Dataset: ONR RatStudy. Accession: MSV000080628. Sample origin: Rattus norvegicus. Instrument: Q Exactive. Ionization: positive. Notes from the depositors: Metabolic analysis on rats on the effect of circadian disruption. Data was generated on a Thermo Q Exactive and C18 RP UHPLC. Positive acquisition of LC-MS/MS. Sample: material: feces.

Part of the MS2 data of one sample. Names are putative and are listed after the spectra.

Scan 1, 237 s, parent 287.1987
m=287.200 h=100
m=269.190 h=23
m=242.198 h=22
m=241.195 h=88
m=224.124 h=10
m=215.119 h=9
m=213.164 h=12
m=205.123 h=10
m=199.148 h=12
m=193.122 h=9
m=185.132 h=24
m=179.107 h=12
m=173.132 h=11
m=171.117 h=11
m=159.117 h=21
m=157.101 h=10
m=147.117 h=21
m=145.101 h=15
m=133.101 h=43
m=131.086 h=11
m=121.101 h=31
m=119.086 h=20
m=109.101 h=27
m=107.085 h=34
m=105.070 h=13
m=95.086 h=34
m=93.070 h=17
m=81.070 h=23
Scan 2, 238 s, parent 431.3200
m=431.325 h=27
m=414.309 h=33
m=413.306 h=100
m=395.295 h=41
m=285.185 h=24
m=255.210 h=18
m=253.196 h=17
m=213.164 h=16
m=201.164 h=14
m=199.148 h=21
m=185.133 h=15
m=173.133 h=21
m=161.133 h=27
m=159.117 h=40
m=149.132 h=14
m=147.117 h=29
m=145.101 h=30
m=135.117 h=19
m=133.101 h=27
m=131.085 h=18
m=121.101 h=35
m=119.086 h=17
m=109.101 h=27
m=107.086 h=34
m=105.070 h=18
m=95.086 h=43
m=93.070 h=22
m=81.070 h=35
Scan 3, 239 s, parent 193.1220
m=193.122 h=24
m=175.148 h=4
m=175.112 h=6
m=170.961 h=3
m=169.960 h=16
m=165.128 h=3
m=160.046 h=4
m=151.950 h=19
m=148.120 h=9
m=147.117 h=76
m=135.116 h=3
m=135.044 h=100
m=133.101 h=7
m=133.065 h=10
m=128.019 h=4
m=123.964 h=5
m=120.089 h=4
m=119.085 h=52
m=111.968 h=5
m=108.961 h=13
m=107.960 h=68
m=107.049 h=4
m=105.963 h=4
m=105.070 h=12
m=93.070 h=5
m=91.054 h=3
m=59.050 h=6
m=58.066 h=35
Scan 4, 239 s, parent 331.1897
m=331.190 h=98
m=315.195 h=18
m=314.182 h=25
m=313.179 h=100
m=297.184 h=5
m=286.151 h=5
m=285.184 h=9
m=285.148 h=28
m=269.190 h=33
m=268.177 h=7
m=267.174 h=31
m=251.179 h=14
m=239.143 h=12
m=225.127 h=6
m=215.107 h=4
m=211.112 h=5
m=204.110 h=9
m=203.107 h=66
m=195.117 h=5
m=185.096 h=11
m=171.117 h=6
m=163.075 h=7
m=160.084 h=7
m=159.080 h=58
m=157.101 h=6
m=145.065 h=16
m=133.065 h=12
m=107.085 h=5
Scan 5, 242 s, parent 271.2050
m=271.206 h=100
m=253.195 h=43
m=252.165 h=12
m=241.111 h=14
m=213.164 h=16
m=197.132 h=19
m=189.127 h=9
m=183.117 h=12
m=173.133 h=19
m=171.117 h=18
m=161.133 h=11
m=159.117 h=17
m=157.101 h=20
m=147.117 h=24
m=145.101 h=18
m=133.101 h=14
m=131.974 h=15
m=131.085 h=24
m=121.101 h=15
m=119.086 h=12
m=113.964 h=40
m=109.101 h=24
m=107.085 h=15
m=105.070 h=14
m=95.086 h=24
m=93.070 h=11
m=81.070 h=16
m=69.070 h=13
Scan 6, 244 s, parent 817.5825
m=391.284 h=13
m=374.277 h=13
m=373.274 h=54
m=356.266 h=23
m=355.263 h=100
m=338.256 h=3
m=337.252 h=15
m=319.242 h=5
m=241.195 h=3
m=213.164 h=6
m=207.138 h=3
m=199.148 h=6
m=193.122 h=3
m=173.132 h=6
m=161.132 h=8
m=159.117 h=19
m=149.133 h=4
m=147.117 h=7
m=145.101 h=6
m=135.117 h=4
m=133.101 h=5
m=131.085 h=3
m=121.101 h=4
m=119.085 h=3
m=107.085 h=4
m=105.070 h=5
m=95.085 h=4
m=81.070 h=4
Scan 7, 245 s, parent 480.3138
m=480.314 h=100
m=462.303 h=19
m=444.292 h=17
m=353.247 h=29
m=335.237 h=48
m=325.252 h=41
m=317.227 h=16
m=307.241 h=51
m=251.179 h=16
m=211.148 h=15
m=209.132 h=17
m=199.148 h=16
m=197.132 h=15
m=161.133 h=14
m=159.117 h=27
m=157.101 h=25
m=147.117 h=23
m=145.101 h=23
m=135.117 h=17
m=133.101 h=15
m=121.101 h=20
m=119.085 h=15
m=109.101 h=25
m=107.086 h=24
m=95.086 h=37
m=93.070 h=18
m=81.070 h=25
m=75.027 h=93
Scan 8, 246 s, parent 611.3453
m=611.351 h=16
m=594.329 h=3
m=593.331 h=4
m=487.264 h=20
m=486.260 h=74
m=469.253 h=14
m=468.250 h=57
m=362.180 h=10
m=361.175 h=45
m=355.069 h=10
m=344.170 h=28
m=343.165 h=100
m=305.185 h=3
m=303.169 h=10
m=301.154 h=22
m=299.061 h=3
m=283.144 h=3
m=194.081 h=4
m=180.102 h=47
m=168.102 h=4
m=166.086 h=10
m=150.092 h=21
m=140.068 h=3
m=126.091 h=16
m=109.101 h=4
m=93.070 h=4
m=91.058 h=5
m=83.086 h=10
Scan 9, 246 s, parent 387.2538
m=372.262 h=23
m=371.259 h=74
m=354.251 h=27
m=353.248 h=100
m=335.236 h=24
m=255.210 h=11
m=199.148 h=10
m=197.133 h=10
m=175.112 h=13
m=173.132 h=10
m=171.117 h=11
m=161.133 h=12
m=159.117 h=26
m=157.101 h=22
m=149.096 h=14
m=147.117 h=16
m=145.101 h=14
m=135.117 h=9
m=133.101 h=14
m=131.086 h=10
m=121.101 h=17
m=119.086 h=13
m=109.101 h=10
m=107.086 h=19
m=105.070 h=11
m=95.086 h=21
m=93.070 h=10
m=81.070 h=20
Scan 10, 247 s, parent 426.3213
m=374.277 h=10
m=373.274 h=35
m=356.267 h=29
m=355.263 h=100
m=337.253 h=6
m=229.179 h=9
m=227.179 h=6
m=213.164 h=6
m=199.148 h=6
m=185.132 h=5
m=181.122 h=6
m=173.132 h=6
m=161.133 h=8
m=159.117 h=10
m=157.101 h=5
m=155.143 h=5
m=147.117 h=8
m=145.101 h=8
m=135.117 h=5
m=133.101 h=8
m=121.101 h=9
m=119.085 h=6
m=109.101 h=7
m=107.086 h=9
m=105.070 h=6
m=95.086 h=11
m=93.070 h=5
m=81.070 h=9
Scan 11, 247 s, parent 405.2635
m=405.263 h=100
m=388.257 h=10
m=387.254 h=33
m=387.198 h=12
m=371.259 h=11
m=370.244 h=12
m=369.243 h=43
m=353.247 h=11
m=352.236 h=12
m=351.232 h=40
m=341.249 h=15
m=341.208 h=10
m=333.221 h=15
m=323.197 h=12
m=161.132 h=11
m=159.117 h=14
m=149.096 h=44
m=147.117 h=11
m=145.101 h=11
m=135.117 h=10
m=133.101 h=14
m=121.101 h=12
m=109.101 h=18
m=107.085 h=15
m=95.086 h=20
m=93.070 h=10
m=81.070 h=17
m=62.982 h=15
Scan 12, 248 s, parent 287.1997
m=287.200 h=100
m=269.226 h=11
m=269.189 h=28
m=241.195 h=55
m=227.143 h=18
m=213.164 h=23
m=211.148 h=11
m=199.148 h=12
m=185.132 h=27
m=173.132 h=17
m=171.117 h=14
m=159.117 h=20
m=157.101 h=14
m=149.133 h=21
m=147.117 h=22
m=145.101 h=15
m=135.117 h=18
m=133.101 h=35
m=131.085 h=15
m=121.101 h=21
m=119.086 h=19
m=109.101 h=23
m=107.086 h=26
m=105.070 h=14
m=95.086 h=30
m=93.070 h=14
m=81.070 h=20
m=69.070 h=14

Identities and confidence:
1 (287.1987): Ion formula C19H27O2+; adduct and structure open.
Peak formulas, by exact mass: 81.070 C6H9+ | 93.070 C7H9+ | 95.086 C7H11+ | 105.070 C8H9+ | 107.085 C8H11+ | 109.101 C8H13+ | 119.086 C9H11+ | 121.101 C9H13+ | 131.086 C10H11+ | 133.101 C10H13+ | 145.101 C11H13+ | 147.117 C11H15+ | 157.101 C12H13+ | 159.117 C12H15+ | 171.117 C13H15+ | 173.132 C13H17+ | 179.107 C11H15O2+ | 185.132 C14H17+ | 193.122 C12H17O2+ | 199.148 C15H19+ | 205.123 C13H17O2+ | 213.164 C16H21+ | 241.195 C18H25+ | 269.190 C19H25O+ | 287.200 C19H27O2+ precursor
2 (431.3200): Ion formula C27H43O4+; adduct and structure open. Class: Steroids and steroid derivatives.
Peak formulas, by exact mass: 81.070 C6H9+ | 93.070 C7H9+ | 95.086 C7H11+ | 105.070 C8H9+ | 107.086 C8H11+ | 109.101 C8H13+ | 119.086 C9H11+ | 121.101 C9H13+ | 131.085 C10H11+ | 133.101 C10H13+ | 135.117 C10H15+ | 145.101 C11H13+ | 147.117 C11H15+ | 149.132 C11H17+ | 159.117 C12H15+ | 161.133 C12H17+ | 173.133 C13H17+ | 185.133 C14H17+ | 199.148 C15H19+ | 201.164 C15H21+ | 213.164 C16H21+ | 253.196 C19H25+ | 255.210 C19H27+ | 285.185 C19H25O2+ | 395.295 C27H39O2+ | 413.306 C27H41O3+
3 (193.1220): C12H17O2+; most likely C12H16O2 as [M+H]+. No structure assigned.
Peak formulas, by exact mass: 59.050 C3H7O+ | 93.070 C7H9+ | 105.070 C8H9+ | 107.049 C7H7O+ | 119.085 C9H11+ | 133.065 C9H9O+ | 133.101 C10H13+ | 135.044 C8H7O2+ | 147.117 C11H15+ | 175.112 C12H15O+ | 193.122 C12H17O2+ precursor
4 (331.1897): Ion formula C20H27O4+; adduct and structure open. Class: Prenol lipids.
Peak formulas, by exact mass: 107.085 C8H11+ | 133.065 C9H9O+ | 145.065 C10H9O+ | 157.101 C12H13+ | 159.080 C11H11O+ | 163.075 C10H11O2+ | 171.117 C13H15+ | 185.096 C13H13O+ | 195.117 C15H15+ | 203.107 C13H15O2+ | 211.112 C15H15O+ | 215.107 C14H15O2+ | 225.127 C16H17O+ | 239.143 C17H19O+ | 251.179 C19H23+ | 267.174 C19H23O+ | 269.190 C19H25O+ | 285.148 C18H21O3+ | 285.184 C19H25O2+ | 313.179 C20H25O3+ | 331.190 C20H27O4+ precursor
5 (271.2050): Ion formula C19H27O+; adduct and structure open. Class: Steroids and steroid derivatives.
Peak formulas, by exact mass: 69.070 C5H9+ | 81.070 C6H9+ | 93.070 C7H9+ | 95.086 C7H11+ | 105.070 C8H9+ | 107.085 C8H11+ | 109.101 C8H13+ | 119.086 C9H11+ | 121.101 C9H13+ | 131.085 C10H11+ | 133.101 C10H13+ | 145.101 C11H13+ | 147.117 C11H15+ | 157.101 C12H13+ | 159.117 C12H15+ | 161.133 C12H17+ | 171.117 C13H15+ | 173.133 C13H17+ | 183.117 C14H15+ | 189.127 C13H17O+ | 197.132 C15H17+ | 213.164 C16H21+ | 253.195 C19H25+ | 271.206 C19H27O+ precursor
6 (817.5825): Ion formula C48H81O10+; adduct and structure open. Class: Steroids and steroid derivatives.
Peak formulas, by exact mass: 81.070 C6H9+ | 105.070 C8H9+ | 107.085 C8H11+ | 121.101 C9H13+ | 133.101 C10H13+ | 135.117 C10H15+ | 145.101 C11H13+ | 147.117 C11H15+ | 159.117 C12H15+ | 161.132 C12H17+ | 173.132 C13H17+ | 199.148 C15H19+ | 213.164 C16H21+ | 319.242 C24H31+ | 337.252 C24H33O+ | 355.263 C24H35O2+ | 373.274 C24H37O3+ | 391.284 C24H39O4+
Structure candidates for C24H40O5 [2M+H]+, most likely first: Muricholic acid, CC(CCC(=O)O)C1CCC2C3C(O)C(O)C4CC(O)CCC4(C)C3CCC12C (0.30) | other (0.70)
7 (480.3138): C27H46NO4S+; most likely C27H45NO4S as [M+H]+. No structure assigned. Class: Steroids and steroid derivatives.
Peak formulas, by exact mass: 75.027 C3H7S+ | 81.070 C6H9+ | 93.070 C7H9+ | 95.086 C7H11+ | 107.086 C8H11+ | 109.101 C8H13+ | 119.085 C9H11+ | 121.101 C9H13+ | 133.101 C10H13+ | 135.117 C10H15+ | 145.101 C11H13+ | 147.117 C11H15+ | 157.101 C12H13+ | 159.117 C12H15+ | 161.133 C12H17+ | 197.132 C15H17+ | 199.148 C15H19+ | 209.132 C16H17+ | 211.148 C16H19+ | 251.179 C19H23+ | 317.227 C24H29+ | 325.252 C23H33O+ | 335.237 C24H31O+ | 353.247 C24H33O2+ | 444.292 C27H42NO2S+ | 462.303 C27H44NO3S+ | 480.314 C27H46NO4S+ precursor
Structure candidates for C27H45NO4S [M+H]+, most likely first: CSCCNC(=O)C=CC(C)C1CCC2C3C(O)C(O)C4CC(O)CCC4(C)C3CCC12C (in silico) (0.11) | CSCCNC(=O)CC=C(C)C1CCC2C3C(O)CC4CC(O)CCC4(C)C3CC(O)C12C (in silico) (0.04) | other (0.85)
8 (611.3453): C33H47N4O7+; most likely C33H46N4O7 as [M+H]+. No structure assigned. Class: Tetrapyrroles and derivatives.
Peak formulas, by exact mass: 83.086 C6H11+ | 126.091 C7H12NO+ | 150.092 C9H12NO+ | 166.086 C9H12NO2+ | 168.102 C9H14NO2+ | 180.102 C10H14NO2+ | 301.154 C17H21N2O3+ | 303.169 C17H23N2O3+ | 343.165 C19H23N2O4+ | 355.069 C16H11N4O6+ | 361.175 C19H25N2O5+ | 611.351 C33H47N4O7+ precursor
9 (387.2538): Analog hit: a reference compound | CC(CCC(=O)O)C1CCC2C3CC(=O)C4CC(=O)CCC4(C)C3CCC12C | [M+H]+ | delta -2.0157 | -H2. That gives C24H34O4 ([M+H]+). The link is tentative. May be an in-source fragment of 11.
Peak formulas, by exact mass: 93.070 C7H9+ | 95.086 C7H11+ | 105.070 C8H9+ | 107.086 C8H11+ | 119.086 C9H11+ | 121.101 C9H13+ | 131.086 C10H11+ | 133.101 C10H13+ | 135.117 C10H15+ | 145.101 C11H13+ | 147.117 C11H15+ | 149.096 C10H13O+ | 157.101 C12H13+ | 159.117 C12H15+ | 161.133 C12H17+ | 171.117 C13H15+ | 173.132 C13H17+ | 175.112 C12H15O+ | 197.133 C15H17+ | 199.148 C15H19+
10 (426.3213): [M+NH4]+ of C24H40O5. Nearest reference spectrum cholic acid, CC12C(O)CC3C(C(O)CC4CC(O)CCC43C)C1CCC2C(C)CCC(=O)O; the fit is partial, so an isomer is as likely. Compound class: Steroids and steroid derivatives.
Peak formulas, by exact mass: 81.070 C6H9+ | 93.070 C7H9+ | 95.086 C7H11+ | 105.070 C8H9+ | 107.086 C8H11+ | 119.085 C9H11+ | 121.101 C9H13+ | 133.101 C10H13+ | 135.117 C10H15+ | 145.101 C11H13+ | 147.117 C11H15+ | 157.101 C12H13+ | 159.117 C12H15+ | 161.133 C12H17+ | 173.132 C13H17+ | 185.132 C14H17+ | 199.148 C15H19+ | 213.164 C16H21+ | 227.179 C17H23+ | 337.253 C24H33O+ | 355.263 C24H35O2+ | 373.274 C24H37O3+
11 (405.2635): Ion formula C24H37O5+; adduct and structure open. Class: Steroids and steroid derivatives.
Peak formulas, by exact mass: 81.070 C6H9+ | 93.070 C7H9+ | 95.086 C7H11+ | 107.085 C8H11+ | 109.101 C8H13+ | 121.101 C9H13+ | 133.101 C10H13+ | 135.117 C10H15+ | 145.101 C11H13+ | 147.117 C11H15+ | 149.096 C10H13O+ | 159.117 C12H15+ | 161.132 C12H17+ | 333.221 C24H29O+ | 341.208 C22H29O3+ | 341.249 C23H33O2+ | 351.232 C24H31O2+ | 369.243 C24H33O3+ | 387.254 C24H35O4+ | 405.263 C24H37O5+ precursor
12 (287.1997): Ion formula C19H27O2+; adduct and structure open.
Peak formulas, by exact mass: 69.070 C5H9+ | 81.070 C6H9+ | 93.070 C7H9+ | 95.086 C7H11+ | 105.070 C8H9+ | 107.086 C8H11+ | 109.101 C8H13+ | 119.086 C9H11+ | 121.101 C9H13+ | 131.085 C10H11+ | 133.101 C10H13+ | 135.117 C10H15+ | 145.101 C11H13+ | 147.117 C11H15+ | 149.133 C11H17+ | 157.101 C12H13+ | 159.117 C12H15+ | 171.117 C13H15+ | 173.132 C13H17+ | 185.132 C14H17+ | 199.148 C15H19+ | 211.148 C16H19+ | 213.164 C16H21+ | 227.143 C16H19O+ | 241.195 C18H25+ | 269.189 C19H25O+ | 287.200 C19H27O2+ precursor
